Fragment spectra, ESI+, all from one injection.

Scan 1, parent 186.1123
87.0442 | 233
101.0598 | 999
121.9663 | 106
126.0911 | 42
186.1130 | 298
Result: Composition C9H16NO3+; not identified further. Estimated probability 0.99. Elutes at 7.2 min.
Fragment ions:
- 186.1130: C9H16NO3+ precursor
- 126.0911: C7H12NO+ loss of C2H4O2
- 101.0598: C5H9O2+ loss of C4H7NO
- 87.0442: C4H7O2+ loss of C5H9NO

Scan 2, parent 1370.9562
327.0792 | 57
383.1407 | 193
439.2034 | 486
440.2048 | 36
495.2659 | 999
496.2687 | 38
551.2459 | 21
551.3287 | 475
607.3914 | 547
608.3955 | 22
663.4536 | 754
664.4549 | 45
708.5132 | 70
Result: Unknown. Elutes at 7.6 min.

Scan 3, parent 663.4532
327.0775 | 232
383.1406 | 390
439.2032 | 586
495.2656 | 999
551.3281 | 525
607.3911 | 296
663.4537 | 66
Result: Level 2: Tris(2,4-di-tert-butylphenyl)phosphate | C42H63O4P | [M+H]+ | CC(C)(C)c1ccc(OP(=O)(Oc2ccc(C(C)(C)C)cc2C(C)(C)C)Oc2ccc(C(C)(C)C)cc2C(C)(C)C)c(C(C)(C)C)c1. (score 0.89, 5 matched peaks) Possibly an in-source product of scan 2. Elutes at 7.6 min.
Fragment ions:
- 663.4537: C42H64O4P+ precursor
- 607.3911: C38H56O4P+ loss of C4H8
- 551.3281: C34H48O4P+
- 495.2656: C30H40O4P+
- 439.2032: C26H32O4P+
- 383.1406: C22H24O4P+

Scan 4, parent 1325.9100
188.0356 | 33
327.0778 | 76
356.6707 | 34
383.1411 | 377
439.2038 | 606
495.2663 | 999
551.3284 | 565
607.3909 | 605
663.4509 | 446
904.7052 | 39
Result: Not annotated. Elutes at 7.6 min.

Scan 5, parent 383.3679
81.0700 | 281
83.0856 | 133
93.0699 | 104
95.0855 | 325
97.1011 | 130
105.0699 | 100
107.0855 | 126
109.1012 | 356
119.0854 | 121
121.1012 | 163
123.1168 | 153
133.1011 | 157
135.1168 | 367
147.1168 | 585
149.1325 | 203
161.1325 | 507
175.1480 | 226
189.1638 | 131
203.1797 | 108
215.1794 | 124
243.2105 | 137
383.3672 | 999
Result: Composition C28H47+; not identified further. Estimated probability 1.00. Elutes at 7.7 min.
Structure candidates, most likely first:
- Campesterol, CC(C)C(C)CCC(C)C1CCC2C3CC=C4CC(O)CCC4(C)C3CCC12C as [M+H-H2O]+ (0.26)
- 6alpha-hydroxycampestanol, CC(C)C(C)CCC(C)C1CCC2C3CC(O)C4CC(O)CCC4(C)C3CCC12C as [M+H-2H2O]+ (0.04)
- other (0.70)
Fragment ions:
- 383.3672: C28H47+ precursor
- 243.2105: C18H27+
- 215.1794: C16H23+
- 203.1797: C15H23+
- 189.1638: C14H21+
- 175.1480: C13H19+
- 161.1325: C12H17+
- 149.1325: C11H17+
- 147.1168: C11H15+
- 135.1168: C10H15+
- 133.1011: C10H13+
- 123.1168: C9H15+
- 121.1012: C9H13+
- 119.0854: C9H11+
- 109.1012: C8H13+
- 107.0855: C8H11+
- 105.0699: C8H9+
- 97.1011: C7H13+
- 95.0855: C7H11+
- 93.0699: C7H9+
- 83.0856: C6H11+
- 81.0700: C6H9+

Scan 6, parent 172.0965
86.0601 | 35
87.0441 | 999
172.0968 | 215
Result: Composition C8H14NO3+; not identified further. Estimated probability 0.98. Elutes at 7.7 min.
Fragment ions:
- 172.0968: C8H14NO3+ precursor
- 87.0441: C4H7O2+ loss of C4H7NO

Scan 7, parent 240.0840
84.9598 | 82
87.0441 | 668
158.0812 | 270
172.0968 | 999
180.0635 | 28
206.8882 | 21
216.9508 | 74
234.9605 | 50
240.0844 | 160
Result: Composition C9H15NNaO5+; not identified further. This ion alone may not settle the call. Estimated probability 0.95. Elutes at 7.8 min.
Fragment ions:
- 240.0844: C9H15NNaO5+ precursor
- 172.0968: C8H14NO3+ loss of CHNaO2
- 158.0812: C7H12NO3+ loss of C2H3NaO2
- 87.0441: C4H7O2+

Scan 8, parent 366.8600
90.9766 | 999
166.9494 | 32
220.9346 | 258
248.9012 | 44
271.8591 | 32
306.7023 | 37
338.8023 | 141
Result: No annotation. Elutes at 7.9 min.

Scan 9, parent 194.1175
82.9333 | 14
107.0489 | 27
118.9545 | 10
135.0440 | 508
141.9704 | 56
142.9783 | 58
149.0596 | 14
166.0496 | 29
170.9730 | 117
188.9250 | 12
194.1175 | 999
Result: Composition C11H16NO2+; not identified further. Estimated probability 0.99. Elutes at 8.3 min.
Fragment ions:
- 194.1175: C11H16NO2+ precursor
- 135.0440: C8H7O2+ loss of C3H9N
- 107.0489: C7H7O+ loss of C4H9NO

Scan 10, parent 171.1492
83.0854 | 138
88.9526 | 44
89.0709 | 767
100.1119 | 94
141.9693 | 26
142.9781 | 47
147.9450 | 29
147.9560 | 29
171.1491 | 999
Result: C9H19N2O+; most likely C9H18N2O as [M+H]+. No structure assigned. Estimated probability 0.93. Elutes at 8.4 min.
Structure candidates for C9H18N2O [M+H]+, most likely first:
- 2-amino-N-cyclohexylpropanamide, CC(N)C(=O)NC1CCCCC1 (0.04)
- 2-(methylamino)-N-(1-methylcyclopentyl)acetamide, CNCC(=O)NC1(C)CCCC1 (0.04)
- 1-Cyclohexyl-3-ethylurea, CCNC(=O)NC1CCCCC1 (0.04)
- other (0.88)
Fragment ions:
- 171.1491: C9H19N2O+ precursor
- 100.1119: C6H14N+ loss of C3H5NO
- 89.0709: C3H9N2O+ loss of C6H10
- 83.0854: C6H11+ loss of C3H8N2O

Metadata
Organism: Zea mays
Mass spectrometer: Q-Exactive
Preparation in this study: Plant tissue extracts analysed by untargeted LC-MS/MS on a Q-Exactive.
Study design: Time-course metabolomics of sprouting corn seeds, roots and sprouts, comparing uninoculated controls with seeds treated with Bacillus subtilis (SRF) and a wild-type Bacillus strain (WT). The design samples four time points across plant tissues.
Sample metadata: material: seed; time: time point T3; treatment: uninoculated control
Project: Corn Time Laps II
